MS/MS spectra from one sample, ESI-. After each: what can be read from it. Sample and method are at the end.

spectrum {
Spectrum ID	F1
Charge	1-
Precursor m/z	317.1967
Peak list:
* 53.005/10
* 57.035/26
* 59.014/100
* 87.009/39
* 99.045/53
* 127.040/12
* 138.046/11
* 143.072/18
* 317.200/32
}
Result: Ion formula C16H29O6-; adduct and structure open. Elutes at 673 s. Energy setting: 30.
Peaks:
- 57.035 C3H5O-
- 59.014 C2H3O2-
- 87.009 C3H3O3-
- 99.045 C5H7O2-
- 127.040 C6H7O3-
- 143.072 C7H11O3-
- 317.200 precursor

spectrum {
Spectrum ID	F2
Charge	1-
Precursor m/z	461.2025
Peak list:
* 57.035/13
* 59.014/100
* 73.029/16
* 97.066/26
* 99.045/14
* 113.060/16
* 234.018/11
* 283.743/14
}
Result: Ion formula C21H33O11-; adduct and structure open. Elutes at 673 s. Energy setting: 30.
Peaks:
- 57.035 C3H5O-
- 59.014 C2H3O2-
- 73.029 C3H5O2-
- 97.066 C6H9O-
- 99.045 C5H7O2-
- 113.060 C6H9O2-

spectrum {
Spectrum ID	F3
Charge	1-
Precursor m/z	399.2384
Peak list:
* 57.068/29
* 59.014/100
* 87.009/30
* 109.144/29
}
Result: Ion formula C21H35O7-; adduct and structure open. Elutes at 673 s. Energy setting: 30.
Peaks:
- 59.014 C2H3O2-
- 87.009 C3H3O3-

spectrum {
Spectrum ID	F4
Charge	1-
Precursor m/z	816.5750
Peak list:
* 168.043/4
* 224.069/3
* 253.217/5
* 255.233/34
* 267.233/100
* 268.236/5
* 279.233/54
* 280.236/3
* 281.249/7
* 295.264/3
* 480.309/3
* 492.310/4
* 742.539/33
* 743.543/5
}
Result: Fragments are those of a phosphatidylcholine. Mass fits PC 34:2, C42H80NO8P, as [M+CH3COO]-. Elutes at 673 s. Energy setting: 30.
Peaks:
- 168.043 C4H11NO4P-
- 253.217 C16H29O2-
- 255.233 C16H31O2-
- 267.233 C17H31O2-
- 279.233 C18H31O2-
- 281.249 C18H33O2-
- 492.310 C24H47NO7P-
- 742.539 C41H77NO8P- loss of C3H6O2

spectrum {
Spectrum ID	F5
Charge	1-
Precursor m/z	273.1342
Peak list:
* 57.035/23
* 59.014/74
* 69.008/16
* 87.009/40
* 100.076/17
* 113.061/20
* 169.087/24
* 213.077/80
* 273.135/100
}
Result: Ion formula C13H21O6-; adduct and structure open. Elutes at 673 s. Energy setting: 30.
Peaks:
- 57.035 C3H5O-
- 59.014 C2H3O2-
- 87.009 C3H3O3-
- 113.061 C6H9O2-
- 169.087 C9H13O3-
- 213.077 C10H13O5- loss of C3H8O
- 273.135 precursor

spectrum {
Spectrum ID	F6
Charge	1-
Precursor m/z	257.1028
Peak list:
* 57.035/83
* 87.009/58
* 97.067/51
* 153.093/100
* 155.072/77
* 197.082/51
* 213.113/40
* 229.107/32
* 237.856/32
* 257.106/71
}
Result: Ion formula C12H17O6-; adduct and structure open. Elutes at 673 s. Energy setting: 30.
Peaks:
- 57.035 C3H5O-
- 87.009 C3H3O3-
- 97.067 C6H9O-
- 153.093 C9H13O2-
- 155.072 C8H11O3-
- 197.082 C10H13O4- loss of C2H4O2
- 213.113 C11H17O4- loss of CO2
- 229.107 C11H17O5- loss of CO
- 257.106 precursor

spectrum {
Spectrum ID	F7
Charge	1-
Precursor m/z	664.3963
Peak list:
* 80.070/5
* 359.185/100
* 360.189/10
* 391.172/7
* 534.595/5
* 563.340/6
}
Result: No annotation. Elutes at 673 s. Energy setting: 30.

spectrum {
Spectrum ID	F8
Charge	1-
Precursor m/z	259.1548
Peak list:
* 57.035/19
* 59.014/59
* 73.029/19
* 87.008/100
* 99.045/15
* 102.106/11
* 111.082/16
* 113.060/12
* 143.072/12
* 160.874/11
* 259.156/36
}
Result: Ion formula C13H23O5-; adduct and structure open. Elutes at 673 s. Energy setting: 30.
Peaks:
- 57.035 C3H5O-
- 59.014 C2H3O2-
- 73.029 C3H5O2-
- 87.008 C3H3O3-
- 99.045 C5H7O2-
- 111.082 C7H11O-
- 113.060 C6H9O2-
- 143.072 C7H11O3-
- 259.156 precursor

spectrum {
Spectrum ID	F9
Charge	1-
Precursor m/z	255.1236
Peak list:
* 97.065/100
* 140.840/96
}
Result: Ion formula C13H19O5-; adduct and structure open. This ion alone may not settle the call. Elutes at 674 s. Energy setting: 30.
Peaks:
- 97.065 C6H9O-

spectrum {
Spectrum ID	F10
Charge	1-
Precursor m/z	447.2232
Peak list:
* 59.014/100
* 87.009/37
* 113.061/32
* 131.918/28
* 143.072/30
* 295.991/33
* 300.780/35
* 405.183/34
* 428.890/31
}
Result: Ion formula C21H35O10-; adduct and structure open. Elutes at 674 s. Energy setting: 30.
Peaks:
- 59.014 C2H3O2-
- 87.009 C3H3O3-
- 113.061 C6H9O2-
- 143.072 C7H11O3-

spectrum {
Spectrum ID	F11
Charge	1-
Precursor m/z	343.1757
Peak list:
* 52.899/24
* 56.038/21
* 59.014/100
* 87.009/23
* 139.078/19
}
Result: Ion formula C17H27O7-; adduct and structure open. Elutes at 674 s. Energy setting: 30.
Peaks:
- 59.014 C2H3O2-
- 87.009 C3H3O3-

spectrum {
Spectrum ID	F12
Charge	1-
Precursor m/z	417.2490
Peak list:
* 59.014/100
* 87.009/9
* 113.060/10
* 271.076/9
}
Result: Ion formula C21H37O8-; adduct and structure open. Elutes at 674 s. Energy setting: 30.
Peaks:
- 59.014 C2H3O2-
- 87.009 C3H3O3-
- 113.060 C6H9O2-

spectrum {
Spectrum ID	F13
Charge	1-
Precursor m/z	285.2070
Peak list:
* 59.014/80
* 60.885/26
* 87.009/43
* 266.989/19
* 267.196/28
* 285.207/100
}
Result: Ion formula C16H29O4-; adduct and structure open. Elutes at 674 s. Energy setting: 30.
Peaks:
- 59.014 C2H3O2-
- 87.009 C3H3O3-
- 267.196 C16H27O3- loss of H2O
- 285.207 precursor

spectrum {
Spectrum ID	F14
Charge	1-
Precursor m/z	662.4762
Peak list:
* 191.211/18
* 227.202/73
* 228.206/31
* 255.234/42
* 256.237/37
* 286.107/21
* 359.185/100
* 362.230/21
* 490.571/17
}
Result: Likely formula C35H70NO8P ([M-H]-, ion C35H69NO8P-). Likely class: Glycerophospholipids. Elutes at 674 s. Energy setting: 30.
Peaks:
- 227.202 C14H27O2-
- 286.107 C9H21NO7P-
- 359.185 C14H32O8P-

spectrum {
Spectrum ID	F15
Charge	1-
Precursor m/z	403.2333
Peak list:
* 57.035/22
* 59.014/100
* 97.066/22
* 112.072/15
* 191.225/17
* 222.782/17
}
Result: Ion formula C20H35O8-; adduct and structure open. Elutes at 674 s. Energy setting: 30.
Peaks:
- 57.035 C3H5O-
- 59.014 C2H3O2-
- 97.066 C6H9O-

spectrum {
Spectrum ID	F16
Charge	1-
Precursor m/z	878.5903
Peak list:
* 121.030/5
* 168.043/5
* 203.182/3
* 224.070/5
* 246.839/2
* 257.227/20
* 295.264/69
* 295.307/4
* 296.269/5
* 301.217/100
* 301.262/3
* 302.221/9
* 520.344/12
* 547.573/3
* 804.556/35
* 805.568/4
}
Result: Head-group and chain ions give phosphatidylcholine: PC 19:1_20:5, C47H82NO8P, [M+CH3COO]-. Elutes at 675 s. Energy setting: 30.
Peaks:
- 121.030 C7H5O2-
- 168.043 C4H11NO4P-
- 224.070 C7H15NO5P-
- 257.227 C19H29-
- 295.264 C19H35O2-
- 301.217 C20H29O2-
- 804.556 C46H79NO8P- loss of C3H6O2

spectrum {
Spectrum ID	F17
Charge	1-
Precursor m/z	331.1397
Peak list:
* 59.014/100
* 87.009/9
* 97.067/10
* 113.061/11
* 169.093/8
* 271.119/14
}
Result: Ion formula C15H23O8-; adduct and structure open. Elutes at 675 s. Energy setting: 30.
Peaks:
- 59.014 C2H3O2-
- 87.009 C3H3O3-
- 97.067 C6H9O-
- 113.061 C6H9O2-
- 271.119 C13H19O6- loss of C2H4O2

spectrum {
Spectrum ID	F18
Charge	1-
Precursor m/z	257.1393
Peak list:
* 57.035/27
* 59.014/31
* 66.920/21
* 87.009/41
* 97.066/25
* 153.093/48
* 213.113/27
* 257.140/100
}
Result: Ion formula C13H21O5-; adduct and structure open. Elutes at 675 s. Energy setting: 30.
Peaks:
- 57.035 C3H5O-
- 59.014 C2H3O2-
- 87.009 C3H3O3-
- 97.066 C6H9O-
- 153.093 C9H13O2-
- 213.113 C11H17O4- loss of C2H4O
- 257.140 precursor

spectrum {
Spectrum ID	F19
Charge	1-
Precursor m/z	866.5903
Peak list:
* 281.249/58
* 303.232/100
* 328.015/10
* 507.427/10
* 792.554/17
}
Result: phosphatidylcholine; PC 18:1_20:4; C46H82NO8P; [M+CH3COO]-. Elutes at 675 s. Energy setting: 30.
Peaks:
- 281.249 C18H33O2-
- 303.232 C20H31O2-
- 507.427 C28H59O7-
- 792.554 C45H79NO8P- loss of C3H6O2

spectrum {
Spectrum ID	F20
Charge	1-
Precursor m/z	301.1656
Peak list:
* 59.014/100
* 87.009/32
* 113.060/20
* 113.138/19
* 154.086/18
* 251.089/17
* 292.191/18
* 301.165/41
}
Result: Ion formula C15H25O6-; adduct and structure open. Elutes at 675 s. Energy setting: 30.
Peaks:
- 59.014 C2H3O2-
- 87.009 C3H3O3-
- 113.060 C6H9O2-
- 301.165 precursor

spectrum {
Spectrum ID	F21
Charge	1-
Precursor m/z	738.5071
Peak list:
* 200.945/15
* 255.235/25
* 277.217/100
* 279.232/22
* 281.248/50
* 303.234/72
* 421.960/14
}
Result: Likely formula C41H74NO8P ([M-H]-, ion C41H73NO8P-). Likely class: Glycerophospholipids. Elutes at 675 s. Energy setting: 30.
Peaks:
- 277.217 C18H29O2-
- 279.232 C18H31O2-
- 281.248 C18H33O2-
- 303.234 C20H31O2-

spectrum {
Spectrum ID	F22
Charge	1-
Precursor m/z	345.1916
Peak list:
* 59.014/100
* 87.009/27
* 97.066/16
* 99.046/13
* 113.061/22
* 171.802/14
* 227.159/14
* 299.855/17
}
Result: Ion formula C17H29O7-; adduct and structure open. Elutes at 675 s. Energy setting: 30.
Peaks:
- 59.014 C2H3O2-
- 87.009 C3H3O3-
- 97.066 C6H9O-
- 99.046 C5H7O2-
- 113.061 C6H9O2-

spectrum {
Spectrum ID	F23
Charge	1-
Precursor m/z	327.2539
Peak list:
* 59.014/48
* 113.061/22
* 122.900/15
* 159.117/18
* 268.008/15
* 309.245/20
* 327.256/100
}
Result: Ion formula C19H35O4-; adduct and structure open. Elutes at 675 s. Energy setting: 30.
Peaks:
- 59.014 C2H3O2-
- 113.061 C6H9O2-
- 159.117 C12H15-
- 327.256 precursor

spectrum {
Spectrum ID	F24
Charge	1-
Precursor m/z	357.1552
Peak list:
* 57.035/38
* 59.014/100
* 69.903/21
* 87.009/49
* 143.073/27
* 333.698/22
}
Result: Ion formula C17H25O8-; adduct and structure open. Elutes at 675 s. Energy setting: 30.
Peaks:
- 57.035 C3H5O-
- 59.014 C2H3O2-
- 87.009 C3H3O3-

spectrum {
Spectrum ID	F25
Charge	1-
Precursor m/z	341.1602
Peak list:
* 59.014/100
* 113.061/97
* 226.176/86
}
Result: Ion formula C17H25O7-; adduct and structure open. Elutes at 675 s. Energy setting: 30.
Peaks:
- 59.014 C2H3O2-
- 113.061 C6H9O2-

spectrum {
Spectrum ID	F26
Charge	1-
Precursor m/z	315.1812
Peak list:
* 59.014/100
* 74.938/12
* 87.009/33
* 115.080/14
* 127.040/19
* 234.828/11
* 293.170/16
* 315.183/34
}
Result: Ion formula C16H27O6-; adduct and structure open. Elutes at 675 s. Energy setting: 30.
Peaks:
- 59.014 C2H3O2-
- 87.009 C3H3O3-
- 127.040 C6H7O3-
- 315.183 precursor

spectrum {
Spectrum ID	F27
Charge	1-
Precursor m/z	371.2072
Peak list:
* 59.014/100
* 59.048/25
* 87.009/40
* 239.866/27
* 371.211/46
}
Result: Ion formula C19H31O7-; adduct and structure open. Elutes at 676 s. Energy setting: 30.
Peaks:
- 59.014 C2H3O2-
- 87.009 C3H3O3-
- 371.211 precursor

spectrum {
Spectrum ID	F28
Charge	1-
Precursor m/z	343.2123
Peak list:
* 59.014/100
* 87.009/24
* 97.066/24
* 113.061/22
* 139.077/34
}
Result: Ion formula C18H31O6-; adduct and structure open. Elutes at 676 s. Energy setting: 30.
Peaks:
- 59.014 C2H3O2-
- 87.009 C3H3O3-
- 97.066 C6H9O-
- 113.061 C6H9O2-
- 139.077 C8H11O2-

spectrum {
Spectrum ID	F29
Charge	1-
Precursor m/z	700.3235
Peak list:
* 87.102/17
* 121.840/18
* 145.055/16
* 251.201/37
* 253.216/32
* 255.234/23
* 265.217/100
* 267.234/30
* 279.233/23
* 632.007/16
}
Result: Unknown. Elutes at 676 s. Energy setting: 30.

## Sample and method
Sample origin: Caenorhabditis elegans
Instrument: Thermo Orbitrap ID-X Tribrid
Preparation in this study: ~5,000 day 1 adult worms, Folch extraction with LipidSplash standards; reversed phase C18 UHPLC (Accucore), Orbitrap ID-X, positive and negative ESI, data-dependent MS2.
Medium: NGM plates with OP50, 51 mM NaCl
Genotype: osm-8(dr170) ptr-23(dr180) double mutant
Time: day 1 adult
Method: negative mode lipidomics, C18
Material: whole worms (day 1 adults)
Study: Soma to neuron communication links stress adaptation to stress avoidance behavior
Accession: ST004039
